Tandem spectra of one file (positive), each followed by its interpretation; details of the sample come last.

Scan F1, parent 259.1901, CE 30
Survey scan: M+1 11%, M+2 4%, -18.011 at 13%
139.1116 (999, C9H15O+ (loss of C5H12O3)), 203.1276 (644, C10H19O4+ (loss of C4H8)), 57.0707 (551, C4H9+), 121.1014 (415, C9H13+ (loss of C5H14O4)), 257.2670 (269), 81.0704 (255, C6H9+ (loss of C8H18O4)), 95.0859 (136, C7H11+ (loss of C7H16O4)), 109.1014 (129, C8H13+ (loss of C6H14O4)), 140.1147 (115), 257.1892 (105), 203.1064 (101), 174.0731 (92), 167.0726 (91), 149.0961 (90), 71.0862 (87, C5H11+ (loss of C9H16O4)), 97.1014 (87, C7H13+ (loss of C7H14O4)), 145.1011 (77, C11H13+ (loss of C3H14O4)), 111.1169 (76, C8H15+ (loss of C6H12O4))
Assignment: Ion C14H27O4+, likely [M+H]+ of C14H26O4; structure open. Class: Fatty Acyls. Retention time: 664 s.

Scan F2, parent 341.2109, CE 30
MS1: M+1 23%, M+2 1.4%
341.2104 (999, C22H29O3+ (precursor)), 119.0491 (536, C8H7O+), 123.1168 (317), 57.0707 (308, C4H9+), 69.0706 (281, C5H9+), 257.1528 (274), 58.0659 (268), 109.1012 (216, C8H13+), 283.2624 (185), 201.0906 (183, C13H13O2+ (loss of C9H16O)), 81.0704 (182, C6H9+), 258.1696 (182), 83.0861 (178, C6H11+), 95.0858 (172, C7H11+), 102.0916 (161), 116.0706 (156), 299.1999 (147), 97.1017 (142, C7H13+)
Assignment: Composition C22H29O3+; not identified further. Retention time: 666 s.

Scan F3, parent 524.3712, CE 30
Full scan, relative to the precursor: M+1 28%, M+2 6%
184.0730 (999, C5H15NO4P+), 104.1072 (806, C5H14NO+), 86.0969 (106, C5H12N+), 185.0764 (56), 105.0701 (44, C8H9+), 524.3686 (43, C26H55NO7P+ (precursor)), 506.3592 (43), 105.1105 (37), 124.9997 (34), 60.0816 (32), 123.1168 (26), 341.3043 (24), 81.0704 (21), 258.1094 (21), 89.0600 (18), 69.0705 (17), 57.0706 (17), 102.0916 (17)
Assignment: LPC 18:0, C26H54NO7P, [M+H]+; lysophosphatidylcholine by its class-specific fragments. Retention time: 667 s.

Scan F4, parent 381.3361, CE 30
109.1013 (999, C8H13+), 62.0608 (827), 123.1168 (674), 283.2624 (572), 57.0707 (561, C4H9+), 325.1426 (521), 83.0860 (469, C6H11+), 95.0859 (449, C7H11+), 69.0706 (401, C5H9+), 97.1015 (322, C7H13+), 111.1170 (303, C8H15+), 81.0704 (270, C6H9+), 151.1479 (267, C11H19+), 363.3246 (262), 269.0804 (251), 300.2882 (247), 137.1324 (230, C10H17+), 137.0959 (210, C9H13O+)
Assignment: Composition C24H45O3+; not identified further. Retention time: 670 s.

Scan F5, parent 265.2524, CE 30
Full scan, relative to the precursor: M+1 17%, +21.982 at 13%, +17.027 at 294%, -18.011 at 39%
69.0706 (999, C5H9+ (loss of C13H24O)), 265.2520 (887, C18H33O+ (precursor)), 97.1015 (865, C7H13+ (loss of C11H20O)), 95.0859 (854, C7H11+ (loss of C11H22O)), 83.0860 (772, C6H11+ (loss of C12H22O)), 109.1013 (744, C8H13+ (loss of C10H20O)), 57.0707 (627, C4H9+), 111.1170 (559, C8H15+ (loss of C10H18O)), 123.1168 (531), 81.0704 (506, C6H9+ (loss of C12H24O)), 121.1012 (462, C9H13+ (loss of C9H20O)), 247.2414 (455), 135.1165 (419, C10H15+ (loss of C8H18O)), 71.0862 (384, C5H11+ (loss of C13H22O)), 149.1323 (324, C11H17+ (loss of C7H16O)), 85.1017 (308, C6H13+ (loss of C12H20O)), 107.0856 (304, C8H11+ (loss of C10H22O)), 119.0494 (303)
Assignment: Composition C18H33O+; not identified further. Class: Fatty Acyls. Retention time: 670 s.

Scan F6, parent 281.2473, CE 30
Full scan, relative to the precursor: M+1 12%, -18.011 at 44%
83.0860 (999, C6H11+ (loss of C12H22O2)), 97.1014 (935, C7H13+ (loss of C11H20O2)), 85.1016 (927, C6H13+ (loss of C12H20O2)), 69.0705 (910, C5H9+), 95.0858 (898, C7H11+ (loss of C11H22O2)), 57.0707 (693, C4H9+), 81.0704 (672, C6H9+), 109.1013 (643, C8H13+ (loss of C10H20O2)), 113.0962 (641, C7H13O+ (loss of C11H20O)), 111.1169 (476, C8H15+ (loss of C10H18O2)), 71.0862 (425, C5H11+), 123.1168 (389), 135.1166 (382, C10H15+ (loss of C8H18O2)), 67.0549 (288, C5H7+), 121.1011 (277, C9H13+ (loss of C9H20O2)), 247.2413 (272), 149.1322 (270, C11H17+ (loss of C7H16O2)), 55.0550 (266, C4H7+)
Assignment: Composition C18H33O2+; not identified further. Retention time: 671 s.

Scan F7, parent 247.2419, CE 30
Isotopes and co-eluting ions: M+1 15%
247.2414 (999, C18H31+ (precursor)), 121.1012 (769, C9H13+ (loss of C9H18)), 135.1166 (717, C10H15+ (loss of C8H16)), 95.0859 (568, C7H11+ (loss of C11H20)), 57.0707 (557, C4H9+ (loss of C14H22)), 109.1013 (515, C8H13+ (loss of C10H18)), 149.1323 (507, C11H17+ (loss of C7H14)), 107.0858 (480, C8H11+ (loss of C10H20)), 163.1478 (449, C12H19+ (loss of C6H12)), 69.0705 (421, C5H9+ (loss of C13H22)), 123.1167 (340), 81.0704 (329, C6H9+ (loss of C12H22)), 177.1635 (308, C13H21+ (loss of C5H10)), 93.0702 (291, C7H9+ (loss of C11H22)), 83.0860 (271, C6H11+ (loss of C12H20)), 245.2263 (247), 191.1792 (204, C14H23+ (loss of C4H8)), 137.1325 (180, C10H17+ (loss of C8H14))
Assignment: Composition C18H31+; not identified further. Possibly an in-source product of F6. Retention time: 674 s.

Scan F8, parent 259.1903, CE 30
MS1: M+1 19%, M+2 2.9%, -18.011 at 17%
203.1275 (999, C10H19O4+ (loss of C4H8)), 139.1115 (996, C9H15O+ (loss of C5H12O3)), 57.0707 (638, C4H9+), 121.1012 (550, C9H13+ (loss of C5H14O4)), 81.0704 (404, C6H9+ (loss of C8H18O4)), 257.2665 (383), 69.0705 (215, C5H9+ (loss of C9H18O4)), 83.0495 (175, C5H7O+ (loss of C9H20O3)), 100.0759 (170), 257.1899 (164), 111.0805 (155, C7H11O+ (loss of C7H16O3)), 107.0856 (140, C8H11+ (loss of C6H16O4)), 167.0722 (125), 109.1013 (124, C8H13+ (loss of C6H14O4)), 83.0860 (123, C6H11+ (loss of C8H16O4)), 73.0653 (122, C4H9O+ (loss of C10H18O3)), 131.0860 (120, C10H11+ (loss of C4H16O4)), 80.1114 (111)
Assignment: Ion C14H27O4+, likely [M+H]+ of C14H26O4; structure open. Retention time: 675 s.

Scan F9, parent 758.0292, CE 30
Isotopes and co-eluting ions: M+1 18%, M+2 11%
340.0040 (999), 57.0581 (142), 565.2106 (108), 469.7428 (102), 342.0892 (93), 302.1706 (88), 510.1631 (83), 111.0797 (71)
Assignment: No annotation. Retention time: 676 s.

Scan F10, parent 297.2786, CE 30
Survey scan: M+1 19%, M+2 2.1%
83.0860 (999, C6H11+), 69.0706 (997, C5H9+), 97.1015 (983, C7H13+), 57.0707 (899, C4H9+), 135.1167 (892, C10H15+ (loss of C9H22O2)), 95.0859 (861, C7H11+), 121.1012 (738, C9H13+ (loss of C10H24O2)), 81.0704 (723, C6H9+), 71.0862 (702, C5H11+), 247.2415 (676), 109.1013 (620, C8H13+ (loss of C11H24O2)), 111.1170 (609, C8H15+ (loss of C11H22O2)), 149.1323 (604, C11H17+ (loss of C8H20O2)), 85.1016 (468, C6H13+), 107.0857 (405, C8H11+ (loss of C11H26O2)), 163.1478 (396, C12H19+ (loss of C7H18O2)), 97.0651 (357, C6H9O+), 123.1168 (326)
Assignment: Composition C19H37O2+; not identified further. Retention time: 676 s.

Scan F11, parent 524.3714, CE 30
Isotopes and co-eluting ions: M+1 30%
184.0730 (999, C5H15NO4P+), 104.1072 (823, C5H14NO+), 105.0701 (231, C8H9+), 86.0969 (101, C5H12N+), 185.0766 (82), 123.1166 (81), 340.3201 (65), 60.0815 (62, C3H10N+), 89.0602 (54), 105.1105 (51), 57.0707 (50, C4H9+), 69.0705 (47, C5H9+), 109.1013 (45, C8H13+), 102.0915 (27), 202.1072 (27), 465.2352 (25), 341.3044 (25), 83.0861 (24)
Assignment: Lipid: LPC 18:0 (C26H54NO7P, [M+H]+). Retention time: 678 s.

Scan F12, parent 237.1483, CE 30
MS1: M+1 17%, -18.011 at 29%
177.1271 (999, C12H17O+ (loss of C2H4O2)), 57.0707 (821, C4H9+ (loss of C10H12O3)), 137.0959 (491, C9H13O+ (loss of C5H8O2)), 116.9680 (326), 195.0357 (226), 219.1375 (204, C14H19O2+ (loss of H2O)), 179.1063 (183, C11H15O2+ (loss of C3H6O)), 149.1322 (171, C11H17+ (loss of C3H4O3)), 178.1304 (160), 237.1479 (128, C14H21O3+ (precursor)), 193.1584 (125, C13H21O+ (loss of CO2)), 95.0858 (111, C7H11+ (loss of C7H10O3)), 191.1426 (93, C13H19O+ (loss of CH2O2)), 235.1689 (87), 163.0750 (84, C10H11O2+ (loss of C4H10O)), 109.1014 (79, C8H13+ (loss of C6H8O3)), 81.0703 (67, C6H9+ (loss of C8H12O3)), 83.0861 (64, C6H11+ (loss of C8H10O3))
Assignment: Composition C14H21O3+; not identified further. Retention time: 679 s.

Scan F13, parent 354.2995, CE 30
123.1168 (999), 91.0578 (885), 109.1013 (699, C8H13+), 69.0705 (666, C5H9+), 57.0707 (582, C4H9+), 283.2626 (506, C18H35O2+ (loss of C3H5NO)), 340.3202 (498), 285.0092 (435), 81.0704 (416, C6H9+), 286.2010 (415), 95.0858 (395, C7H11+), 168.1742 (394, C11H22N+ (loss of C10H18O3)), 83.0861 (386, C6H11+), 97.1015 (319, C7H13+), 71.0862 (245, C5H11+), 111.1170 (239, C8H15+), 121.1012 (234, C9H13+), 86.0969 (220)
Assignment: Composition C21H40NO3+; not identified further. Retention time: 680 s.

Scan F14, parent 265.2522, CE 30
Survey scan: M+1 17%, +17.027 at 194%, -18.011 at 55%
265.2520 (999, C18H33O+ (precursor)), 83.0860 (983, C6H11+ (loss of C12H22O)), 69.0706 (971, C5H9+ (loss of C13H24O)), 97.1015 (882, C7H13+ (loss of C11H20O)), 95.0859 (715, C7H11+ (loss of C11H22O)), 121.1012 (678, C9H13+ (loss of C9H20O)), 247.2415 (635), 81.0704 (624, C6H9+ (loss of C12H24O)), 135.1166 (561, C10H15+ (loss of C8H18O)), 109.1013 (553, C8H13+ (loss of C10H20O)), 57.0707 (466, C4H9+), 111.1170 (465, C8H15+ (loss of C10H18O)), 149.1323 (396, C11H17+ (loss of C7H16O)), 123.1168 (357), 163.1478 (343, C12H19+ (loss of C6H14O)), 107.0857 (329, C8H11+ (loss of C10H22O)), 71.0862 (326, C5H11+ (loss of C13H22O)), 137.1322 (238, C10H17+ (loss of C8H16O))
Assignment: Composition C18H33O+; not identified further. Class: Fatty Acyls. Retention time: 681 s.

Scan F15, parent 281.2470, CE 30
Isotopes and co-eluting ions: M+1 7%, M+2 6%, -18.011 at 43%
83.0860 (999, C6H11+ (loss of C12H22O2)), 97.1015 (954, C7H13+ (loss of C11H20O2)), 69.0706 (797, C5H9+), 95.0859 (696, C7H11+ (loss of C11H22O2)), 57.0707 (692, C4H9+), 81.0704 (578, C6H9+), 85.1016 (524, C6H13+ (loss of C12H20O2)), 71.0862 (520, C5H11+), 111.1170 (515, C8H15+ (loss of C10H18O2)), 109.1013 (506, C8H13+ (loss of C10H20O2)), 247.2415 (491), 135.1166 (440, C10H15+ (loss of C8H18O2)), 265.2519 (368), 121.1012 (363, C9H13+ (loss of C9H20O2)), 149.1323 (354, C11H17+ (loss of C7H16O2)), 114.0914 (343), 111.0806 (311, C7H11O+ (loss of C11H22O)), 123.1168 (302)
Assignment: Composition C18H33O2+; not identified further. Retention time: 683 s.

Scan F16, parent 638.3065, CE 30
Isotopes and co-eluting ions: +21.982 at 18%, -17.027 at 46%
369.1816 (999, C22H21N6+), 313.1191 (504, C18H13N6+), 83.0496 (457, C5H7O+), 181.0256 (417, C10H4F3+), 583.2197 (256), 353.1506 (200), 283.1087 (159, C16H15N2O3+), 57.0707 (137, C4H9+), 581.2413 (130), 370.1849 (126), 611.3252 (107), 527.1949 (81), 227.0462 (80, C12H7N2O3+), 638.3060 (76, C33H39F3N7O3+ (precursor)), 583.2579 (66), 433.1523 (63, C26H20F3N2O+), 215.0461 (61, C11H7N2O3+), 377.0904 (60, C22H12F3N2O+)
Assignment: Formula only (level 4): ion C33H39F3N7O3+; adduct uncertain. Retention time: 686 s.

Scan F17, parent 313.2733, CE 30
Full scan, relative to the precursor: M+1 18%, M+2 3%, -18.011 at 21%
57.0707 (999, C4H9+), 203.1274 (882), 139.1115 (813, C9H15O+ (loss of C10H22O2)), 71.0862 (734, C5H11+), 95.0859 (651, C7H11+), 313.2729 (553, C19H37O3+ (precursor)), 85.1017 (534, C6H13+), 81.0704 (460, C6H9+), 121.1012 (453, C9H13+ (loss of C10H24O3)), 109.1013 (428, C8H13+), 62.0608 (422), 97.1015 (394, C7H13+), 83.0860 (376, C6H11+), 69.0706 (361, C5H9+), 57.0343 (245, C3H5O+), 286.3100 (218), 123.1169 (195), 91.0546 (183, C7H7+)
Assignment: Composition C19H37O3+; not identified further. Retention time: 691 s.

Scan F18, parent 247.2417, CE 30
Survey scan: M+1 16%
247.2415 (999, C18H31+ (precursor)), 121.1012 (725, C9H13+ (loss of C9H18)), 135.1167 (657, C10H15+ (loss of C8H16)), 95.0859 (508, C7H11+ (loss of C11H20)), 149.1324 (468, C11H17+ (loss of C7H14)), 109.1013 (452, C8H13+ (loss of C10H18)), 107.0858 (376, C8H11+ (loss of C10H20)), 81.0704 (337, C6H9+ (loss of C12H22)), 57.0707 (332, C4H9+ (loss of C14H22)), 163.1478 (302, C12H19+ (loss of C6H12)), 177.1635 (247, C13H21+ (loss of C5H10)), 83.0860 (236, C6H11+ (loss of C12H20)), 69.0706 (221, C5H9+ (loss of C13H22)), 191.1790 (203, C14H23+ (loss of C4H8)), 71.0862 (201, C5H11+ (loss of C13H20)), 93.0702 (188, C7H9+ (loss of C11H22)), 123.1169 (182), 67.0549 (180, C5H7+ (loss of C13H24))
Assignment: Composition C18H31+; not identified further. Retention time: 697 s.

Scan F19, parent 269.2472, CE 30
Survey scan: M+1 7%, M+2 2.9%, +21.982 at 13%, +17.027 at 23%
57.0707 (999, C4H9+), 69.0706 (920, C5H9+), 83.0861 (818, C6H11+ (loss of C11H22O2)), 95.0859 (739, C7H11+ (loss of C10H22O2)), 109.1014 (726, C8H13+ (loss of C9H20O2)), 97.1015 (695, C7H13+ (loss of C10H20O2)), 71.0862 (690, C5H11+ (loss of C12H22O2)), 81.0705 (521, C6H9+ (loss of C11H24O2)), 97.0651 (473, C6H9O+ (loss of C11H24O)), 121.1011 (461, C9H13+ (loss of C8H20O2)), 123.1170 (450), 135.1167 (448, C10H15+ (loss of C7H18O2)), 149.1324 (394), 85.1016 (389, C6H13+ (loss of C11H20O2)), 111.1170 (321, C8H15+ (loss of C9H18O2)), 107.0858 (298, C8H11+ (loss of C9H22O2)), 137.1324 (292, C10H17+ (loss of C7H16O2)), 251.2367 (243, C17H31O+ (loss of H2O))
Assignment: Composition C17H33O2+; not identified further. Class: Fatty Acyls. Retention time: 700 s.
Possible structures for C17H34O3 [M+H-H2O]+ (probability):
  methyl 7-hydroxyhexadecanoate, CCCCCCCCCC(O)CCCCCC(=O)OC: 0.07
  methyl 10-hydroxyhexadecanoate, CCCCCCC(O)CCCCCCCCC(=O)OC: 0.07
  methyl 8-hydroxyhexadecanoate, CCCCCCCCC(O)CCCCCCC(=O)OC: 0.06
  methyl 6-hydroxyhexadecanoate, CCCCCCCCCCC(O)CCCCC(=O)OC: 0.05
  methyl 9-hydroxyhexadecanoate, CCCCCCCC(O)CCCCCCCC(=O)OC: 0.03
  something else: 0.72

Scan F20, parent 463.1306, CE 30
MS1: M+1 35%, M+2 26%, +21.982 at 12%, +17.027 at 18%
299.0611 (999, C16H13NO3S+•), 223.0633 (718), 225.0426 (374), 91.0578 (372, C4H11S+), 300.0615 (284), 167.0552 (271), 123.1169 (162), 109.1014 (134, C8H13+), 57.0708 (124, C4H9+), 355.0697 (116, C19H10F3N2O2+ (loss of C4H12OS)), 224.0632 (107), 285.0090 (103), 81.0704 (75, C6H9+), 281.0505 (73), 95.0860 (71, C7H11+), 202.1073 (68, C10H17FNS+), 119.0492 (65, C8H7O+), 69.0706 (63, C5H9+)
Assignment: Composition C23H22F3N2O3S+; not identified further. Retention time: 703 s.

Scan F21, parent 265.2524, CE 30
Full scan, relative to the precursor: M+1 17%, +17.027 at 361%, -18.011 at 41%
265.2520 (999, C18H33O+ (precursor)), 69.0706 (956, C5H9+ (loss of C13H24O)), 95.0859 (899, C7H11+ (loss of C11H22O)), 109.1014 (870, C8H13+ (loss of C10H20O)), 83.0860 (859, C6H11+ (loss of C12H22O)), 121.1012 (794, C9H13+ (loss of C9H20O)), 97.1015 (770, C7H13+ (loss of C11H20O)), 135.1167 (668, C10H15+ (loss of C8H18O)), 81.0704 (644, C6H9+ (loss of C12H24O)), 247.2416 (595, C18H31+ (loss of H2O)), 57.0707 (547, C4H9+), 123.1168 (457), 149.1323 (449, C11H17+ (loss of C7H16O)), 107.0857 (393, C8H11+ (loss of C10H22O)), 111.1170 (391, C8H15+ (loss of C10H18O)), 111.0806 (321, C7H11O+ (loss of C11H22)), 67.0550 (317, C5H7+ (loss of C13H26O)), 71.0862 (302, C5H11+ (loss of C13H22O))
Assignment: Composition C18H33O+; not identified further. Class: Fatty Acyls. Retention time: 704 s.

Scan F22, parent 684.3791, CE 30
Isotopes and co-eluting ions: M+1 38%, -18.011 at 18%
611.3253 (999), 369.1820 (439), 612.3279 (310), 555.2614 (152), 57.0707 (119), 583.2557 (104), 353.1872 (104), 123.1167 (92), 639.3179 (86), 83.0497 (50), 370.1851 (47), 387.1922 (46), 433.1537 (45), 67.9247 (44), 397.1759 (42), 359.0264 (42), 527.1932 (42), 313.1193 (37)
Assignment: No confident match or formula. Retention time: 711 s.

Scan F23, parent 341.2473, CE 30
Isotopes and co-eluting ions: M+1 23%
341.2466 (999, C23H33O2+ (precursor)), 69.0705 (161, C5H9+), 285.1842 (160), 83.0860 (158, C6H11+), 57.0707 (158, C4H9+), 95.0858 (154, C7H11+), 109.1013 (121, C8H13+), 97.1015 (114, C7H13+), 81.0704 (113, C6H9+), 85.0652 (110, C5H9O+), 91.0577 (101), 269.1528 (89), 123.1168 (81), 287.1636 (77), 229.1217 (73), 111.1169 (71, C8H15+), 71.0862 (63, C5H11+), 312.3250 (58)
Assignment: Composition C23H33O2+; not identified further. Retention time: 714 s.
Possible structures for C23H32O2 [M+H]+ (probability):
  2,6-ditert-butyl-4-[2-(4-hydroxyphenyl)propan-2-yl]phenol, CC(C)(C)c1cc(C(C)(C)c2ccc(O)cc2)cc(C(C)(C)C)c1O: 0.28
  CC(C)(C)c1cc(C(C)(C)c2ccc(O)c(C(C)(C)C)c2)ccc1O: 0.11
  2,2`-Methylenebis(6-tert-butyl-p-cresol), Cc1cc(Cc2cc(C)cc(C(C)(C)C)c2O)c(O)c(C(C)(C)C)c1: 0.10
  something else: 0.51

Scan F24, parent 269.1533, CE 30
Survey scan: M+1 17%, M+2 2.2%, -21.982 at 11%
119.0492 (999, C8H7O+ (loss of C10H14O)), 120.0525 (87), 57.0707 (34), 213.0906 (33), 83.0860 (21), 69.0706 (21), 109.1013 (20), 95.0859 (16), 71.0862 (14), 123.1168 (13), 81.0705 (12), 97.1015 (11)
Assignment: Composition C18H21O2+; not identified further. Class: Depsides and depsidones. Retention time: 714 s.

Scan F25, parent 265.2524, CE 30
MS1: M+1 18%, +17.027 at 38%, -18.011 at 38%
95.0859 (999, C7H11+ (loss of C11H22O)), 265.2520 (994, C18H33O+ (precursor)), 83.0860 (990, C6H11+ (loss of C12H22O)), 121.1012 (880, C9H13+ (loss of C9H20O)), 69.0706 (839, C5H9+ (loss of C13H24O)), 135.1167 (804, C10H15+ (loss of C8H18O)), 247.2416 (774, C18H31+ (loss of H2O)), 97.1015 (751, C7H13+ (loss of C11H20O)), 109.1013 (739, C8H13+ (loss of C10H20O)), 81.0704 (703, C6H9+ (loss of C12H24O)), 57.0707 (497, C4H9+), 149.1323 (430, C11H17+ (loss of C7H16O)), 123.1168 (404), 111.1170 (398, C8H15+ (loss of C10H18O)), 67.0549 (338, C5H7+ (loss of C13H26O)), 71.0862 (317, C5H11+ (loss of C13H22O)), 107.0857 (317, C8H11+ (loss of C10H22O)), 97.0651 (261, C6H9O+ (loss of C12H24))
Assignment: Composition C18H33O+; not identified further. Class: Fatty Acyls. Retention time: 716 s.

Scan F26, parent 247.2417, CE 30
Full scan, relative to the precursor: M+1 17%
247.2415 (999, C18H31+ (precursor)), 121.1012 (770, C9H13+ (loss of C9H18)), 135.1167 (655, C10H15+ (loss of C8H16)), 225.0424 (648), 95.0859 (589, C7H11+ (loss of C11H20)), 149.1323 (451, C11H17+ (loss of C7H14)), 107.0857 (426, C8H11+ (loss of C10H20)), 109.1013 (382, C8H13+ (loss of C10H18)), 163.1479 (316, C12H19+ (loss of C6H12)), 81.0704 (305, C6H9+ (loss of C12H22)), 57.0707 (280, C4H9+ (loss of C14H22)), 93.0702 (249, C7H9+ (loss of C11H22)), 69.0706 (226, C5H9+ (loss of C13H22)), 123.1166 (214), 191.1789 (190, C14H23+ (loss of C4H8)), 67.0550 (179, C5H7+ (loss of C13H24)), 83.0860 (174, C6H11+ (loss of C12H20)), 177.1636 (167, C13H21+ (loss of C5H10))
Assignment: Composition C18H31+; not identified further. Retention time: 719 s.

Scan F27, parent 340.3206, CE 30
85.0653 (999, C5H9O+), 69.0706 (793, C5H9+), 312.3253 (779), 57.0707 (772, C4H9+), 97.1015 (712, C7H13+), 83.0860 (692, C6H11+), 95.0859 (690, C7H11+), 109.1013 (615, C8H13+), 81.0704 (517, C6H9+), 91.0578 (483), 285.1843 (456), 74.0607 (408, C3H8NO+), 71.0862 (353, C5H11+), 123.1168 (346), 111.1169 (343, C8H15+), 119.0492 (342), 213.0906 (290), 67.0549 (282, C5H7+)
Assignment: Composition C21H42NO2+; not identified further. Retention time: 720 s.

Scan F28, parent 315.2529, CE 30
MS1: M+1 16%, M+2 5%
203.1274 (999, C10H19O4+ (loss of C8H16)), 139.1115 (945, C9H15O+ (loss of C9H20O3)), 121.1012 (497, C9H13+ (loss of C9H22O4)), 75.0447 (323), 57.0343 (233), 69.0705 (185, C5H9+), 57.0707 (185, C4H9+), 97.1016 (165, C7H13+), 149.0960 (154, C10H13O+ (loss of C8H22O3)), 81.0704 (151, C6H9+), 204.1307 (146), 157.1220 (131, C9H17O2+ (loss of C9H18O2)), 83.0860 (116), 95.0859 (113, C7H11+), 111.1170 (105, C8H15+), 140.1148 (94), 107.0857 (87, C8H11+), 167.1062 (75, C10H15O2+ (loss of C8H20O2))
Assignment: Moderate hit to Dibutyl sebacate, C(=O)(CCCCCCCCC(=O)OCCCC)OCCCC; C18H34O4 as [M+H]+. The formula is firmer than the structure. Retention time: 720 s.

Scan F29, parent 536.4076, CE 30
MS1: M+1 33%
104.1073 (999, C5H14NO+), 536.4066 (555, C28H59NO6P+ (precursor)), 184.0732 (285, C5H15NO4P+), 86.0969 (268, C5H12N+), 240.0992 (236, C8H19NO5P+), 181.0259 (159, C5H10O5P+), 299.0614 (131), 124.9997 (122, C2H6O4P+), 167.0554 (54), 60.0816 (53, C3H10N+), 123.1169 (50), 105.1106 (48), 81.0704 (46, C6H9+), 57.0707 (39), 69.0706 (38), 83.0862 (37), 340.3201 (36), 95.0860 (21)
Assignment: Ion C28H59NO6P+, likely [M+H]+ of C28H58NO6P; structure open. Retention time: 722 s.

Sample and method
Organism or sample type: Cricetulus griseus
Instrument: Thermo Q Exactive Orbitrap
Sample metadata: extract: acidified chloroform/methanol (1:2); material: Golgi membrane from CHO cells; Golgi membrane sample; chromatography: Reversed phase; ACQUITY BEH C8 column (2.1 × 100 mm, 1.7 µm)
Data set: Analysis of short chain phosphatidylcholine (PC) on the Golgi membrane
Repository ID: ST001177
